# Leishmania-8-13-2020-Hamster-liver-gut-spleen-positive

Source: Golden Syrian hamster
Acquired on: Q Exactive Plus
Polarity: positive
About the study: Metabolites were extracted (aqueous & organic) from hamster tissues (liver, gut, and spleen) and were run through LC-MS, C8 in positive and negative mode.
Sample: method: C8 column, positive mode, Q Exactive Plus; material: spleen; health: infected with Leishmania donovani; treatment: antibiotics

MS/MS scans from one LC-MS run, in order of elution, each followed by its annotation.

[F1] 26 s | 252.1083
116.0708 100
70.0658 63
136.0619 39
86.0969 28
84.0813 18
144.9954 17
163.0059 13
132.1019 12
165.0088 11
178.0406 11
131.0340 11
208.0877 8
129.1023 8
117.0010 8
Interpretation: Likely formula C10H13N5O3 ([M+H]+, ion C10H14N5O3+).
Peaks: m/z 70.0658 C4H8N+ (loss of C6H6N4O3); m/z 84.0813 C5H10N+ (loss of C5H4N4O3); m/z 116.0708 C5H10NO2+ (loss of C5H4N4O); m/z 136.0619 C5H6N5+ (loss of C5H8O3)
Ranked candidates for C10H13N5O3 [M+H]+: Deoxyadenosine, Nc1ncnc2c1ncn2C1CC(O)C(CO)O1 (30%); not listed (70%)

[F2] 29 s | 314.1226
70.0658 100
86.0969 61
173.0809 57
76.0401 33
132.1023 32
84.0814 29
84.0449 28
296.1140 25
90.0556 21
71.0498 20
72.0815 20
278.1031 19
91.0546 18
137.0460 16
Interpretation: Ion formula probably C14H20NO7+.
Peaks: m/z 70.0658 C4H8N+; m/z 71.0498 C4H7O+; m/z 72.0815 C4H10N+; m/z 76.0401 C2H6NO2+; m/z 84.0449 C4H6NO+; m/z 84.0814 C5H10N+; m/z 86.0969 C5H12N+; m/z 90.0556 C3H8NO2+; m/z 91.0546 C7H7+; m/z 132.1023 C6H14NO2+ (loss of C8H6O5); m/z 173.0809 C8H13O4+ (loss of C6H7NO3); m/z 278.1031 C14H16NO5+ (loss of 2 H2O); m/z 296.1140 C14H18NO6+ (loss of H2O)

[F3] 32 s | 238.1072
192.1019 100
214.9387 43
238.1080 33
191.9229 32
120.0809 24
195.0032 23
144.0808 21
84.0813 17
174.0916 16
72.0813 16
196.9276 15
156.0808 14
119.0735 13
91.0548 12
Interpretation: Ion formula C12H16NO4+; adduct and structure open.
Peaks: m/z 72.0813 C4H10N+ (loss of C8H6O4); m/z 84.0813 C5H10N+ (loss of C7H6O4); m/z 91.0548 C7H7+ (loss of C5H9NO4); m/z 119.0735 C8H9N+•; m/z 120.0809 C8H10N+ (loss of C4H6O4); m/z 144.0808 C10H10N+ (loss of C2H6O4); m/z 156.0808 C11H10N+ (loss of CH6O4); m/z 174.0916 C11H12NO+ (loss of CH2O2 + H2O); m/z 192.1019 C11H14NO2+ (loss of CH2O2); m/z 238.1080 C12H16NO4+ precursor
Ranked candidates for C12H15NO4 [M+H]+: 2-[(2-methoxyacetyl)amino]-3-phenylpropanoic acid, COCC(=O)NC(Cc1ccccc1)C(=O)O (5%); 1-carboxyethylphenylalanine, CC(NC(Cc1ccccc1)C(=O)O)C(=O)O (4%); CC(C(=O)O)N1C(=O)C2C3CCC(C3)C2C1=O (3%); not listed (88%)

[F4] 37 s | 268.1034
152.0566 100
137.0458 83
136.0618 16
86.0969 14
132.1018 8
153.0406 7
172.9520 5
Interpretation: Likely formula C10H13N5O4 ([M+H]+, ion C10H14N5O4+). Likely class: Purine nucleosides.
Peaks: m/z 136.0618 C5H6N5+ (loss of C5H8O4); m/z 137.0458 C5H5N4O+ (loss of C5H9NO3); m/z 152.0566 C5H6N5O+ (loss of C5H8O3); m/z 153.0406 C5H5N4O2+ (loss of C5H9NO2)
Ranked candidates for C10H13N5O4 [M+H]+: 2'-Deoxyguanosine, N=c1nc(O)c2ncn(C3CC(O)C(CO)O3)c2[nH]1 (14%); not listed (86%)

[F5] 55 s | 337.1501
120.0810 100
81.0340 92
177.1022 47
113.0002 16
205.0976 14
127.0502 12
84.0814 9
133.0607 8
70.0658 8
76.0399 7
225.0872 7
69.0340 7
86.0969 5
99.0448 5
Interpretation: Likely formula C15H20N4O5 ([M+H]+, ion C15H21N4O5+). Likely class: Polypeptides.
Peaks: m/z 69.0340 C4H5O+; m/z 70.0658 C4H8N+; m/z 76.0399 C2H6NO2+; m/z 81.0340 C5H5O+; m/z 84.0814 C5H10N+; m/z 86.0969 C5H12N+; m/z 99.0448 C5H7O2+; m/z 120.0810 C8H10N+; m/z 127.0502 C5H7N2O2+; m/z 133.0607 C4H9N2O3+; m/z 177.1022 C10H13N2O+ (loss of C5H8N2O4); m/z 205.0976 C11H13N2O2+ (loss of C4H8N2O3); m/z 225.0872 C10H13N2O4+ (loss of C5H8N2O)
Ranked candidates for C15H20N4O5 [M+H]+: NCC(=O)NC(Cc1ccccc1)C(=O)NCC(=O)NCC(=O)O (30%); NCC(=O)NCC(=O)N(CC(=O)O)C(=O)C(N)Cc1ccccc1 (4%); not listed (66%)

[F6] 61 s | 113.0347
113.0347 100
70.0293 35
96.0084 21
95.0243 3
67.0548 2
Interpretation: Ion formula C4H5N2O2+; adduct and structure open. Likely class: Diazines.
Peaks: m/z 70.0293 C3H4NO+ (loss of HNCO); m/z 95.0243 C4H3N2O+ (loss of H2O); m/z 96.0084 C4H2NO2+ (loss of NH3); m/z 113.0347 C4H5N2O2+ precursor

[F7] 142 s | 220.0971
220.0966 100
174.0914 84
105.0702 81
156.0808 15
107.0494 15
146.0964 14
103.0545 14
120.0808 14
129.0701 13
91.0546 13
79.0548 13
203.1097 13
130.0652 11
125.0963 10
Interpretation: Ion formula C12H14NO3+; adduct and structure open. Likely class: Carboxylic acids and derivatives.
Peaks: m/z 79.0548 C6H7+ (loss of C6H7NO3); m/z 91.0546 C7H7+ (loss of C5H7NO3); m/z 103.0545 C8H7+ (loss of C4H7NO3); m/z 105.0702 C8H9+ (loss of C4H5NO3); m/z 107.0494 C7H7O+ (loss of C5H7NO2); m/z 120.0808 C8H10N+ (loss of C4H4O3); m/z 129.0701 C10H9+ (loss of C2H5NO3); m/z 130.0652 C9H8N+ (loss of C3H6O3); m/z 146.0964 C10H12N+ (loss of C2H2O3); m/z 156.0808 C11H10N+ (loss of CH2O2 + H2O); m/z 174.0914 C11H12NO+ (loss of CH2O2); m/z 220.0966 C12H14NO3+ precursor

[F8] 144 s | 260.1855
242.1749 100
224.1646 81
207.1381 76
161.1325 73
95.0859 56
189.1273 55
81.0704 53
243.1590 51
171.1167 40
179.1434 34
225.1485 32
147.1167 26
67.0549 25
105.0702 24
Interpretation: Ion formula C13H26NO4+; adduct and structure open.
Peaks: m/z 67.0549 C5H7+ (loss of C8H19NO4); m/z 81.0704 C6H9+ (loss of C7H17NO4); m/z 95.0859 C7H11+ (loss of C6H15NO4); m/z 105.0702 C8H9+ (loss of C5H17NO4); m/z 147.1167 C11H15+ (loss of C2H11NO4); m/z 161.1325 C12H17+ (loss of CH9NO4); m/z 171.1167 C13H15+ (loss of H11NO4); m/z 179.1434 C12H19O+ (loss of CH7NO3); m/z 189.1273 C13H17O+ (loss of H9NO3); m/z 207.1381 C13H19O2+ (loss of 2 H2O + NH3); m/z 224.1646 C13H22NO2+ (loss of 2 H2O); m/z 225.1485 C13H21O3+ (loss of H2O + NH3); m/z 242.1749 C13H24NO3+ (loss of H2O); m/z 243.1590 C13H23O4+ (loss of NH3)

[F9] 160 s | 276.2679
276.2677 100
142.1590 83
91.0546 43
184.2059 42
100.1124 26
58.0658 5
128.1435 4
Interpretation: Ion formula C19H34N+; adduct and structure open. Likely class: Benzene and substituted derivatives.
Peaks: m/z 58.0658 C3H8N+; m/z 91.0546 C7H7+ (loss of C12H27N); m/z 100.1124 C6H14N+ (loss of C13H20); m/z 128.1435 C8H18N+ (loss of C11H16); m/z 142.1590 C9H20N+ (loss of C10H14); m/z 184.2059 C12H26N+ (loss of C7H8); m/z 276.2677 C19H34N+ precursor

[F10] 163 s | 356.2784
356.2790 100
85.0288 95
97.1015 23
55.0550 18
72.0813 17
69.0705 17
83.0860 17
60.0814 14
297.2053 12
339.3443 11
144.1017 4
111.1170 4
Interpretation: CAR 13:1, C20H37NO4, [M+H]+; acylcarnitine by its class-specific fragments.
Peaks: m/z 55.0550 C4H7+; m/z 60.0814 C3H10N+; m/z 69.0705 C5H9+; m/z 72.0813 C4H10N+; m/z 83.0860 C6H11+; m/z 85.0288 C4H5O2+; m/z 97.1015 C7H13+; m/z 111.1170 C8H15+; m/z 144.1017 C7H14NO2+; m/z 297.2053 C17H29O4+ (loss of C3H9N); m/z 356.2790 C20H38NO4+ precursor

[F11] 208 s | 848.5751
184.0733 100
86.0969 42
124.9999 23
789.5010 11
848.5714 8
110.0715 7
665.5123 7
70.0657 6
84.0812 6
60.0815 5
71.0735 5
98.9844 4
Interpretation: Likely formula C48H82NO9P ([M+H]+, ion C48H83NO9P+). Likely class: Glycerophospholipids.
Peaks: m/z 60.0815 C3H10N+; m/z 70.0657 C4H8N+; m/z 84.0812 C5H10N+; m/z 86.0969 C5H12N+; m/z 98.9844 H4O4P+; m/z 124.9999 C2H6O4P+; m/z 184.0733 C5H15NO4P+

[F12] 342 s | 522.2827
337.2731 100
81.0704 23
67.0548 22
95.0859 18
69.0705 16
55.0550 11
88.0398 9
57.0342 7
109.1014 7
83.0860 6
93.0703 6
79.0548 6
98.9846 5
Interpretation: Ion formula C24H45NO9P+; adduct and structure open. Likely class: Glycerophospholipids.
Peaks: m/z 55.0550 C4H7+; m/z 57.0342 C3H5O+; m/z 67.0548 C5H7+; m/z 69.0705 C5H9+; m/z 79.0548 C6H7+; m/z 81.0704 C6H9+; m/z 83.0860 C6H11+; m/z 88.0398 C3H6NO2+; m/z 93.0703 C7H9+; m/z 95.0859 C7H11+; m/z 98.9846 H4O4P+; m/z 109.1014 C8H13+; m/z 337.2731 C21H37O3+ (loss of C3H8NO6P)
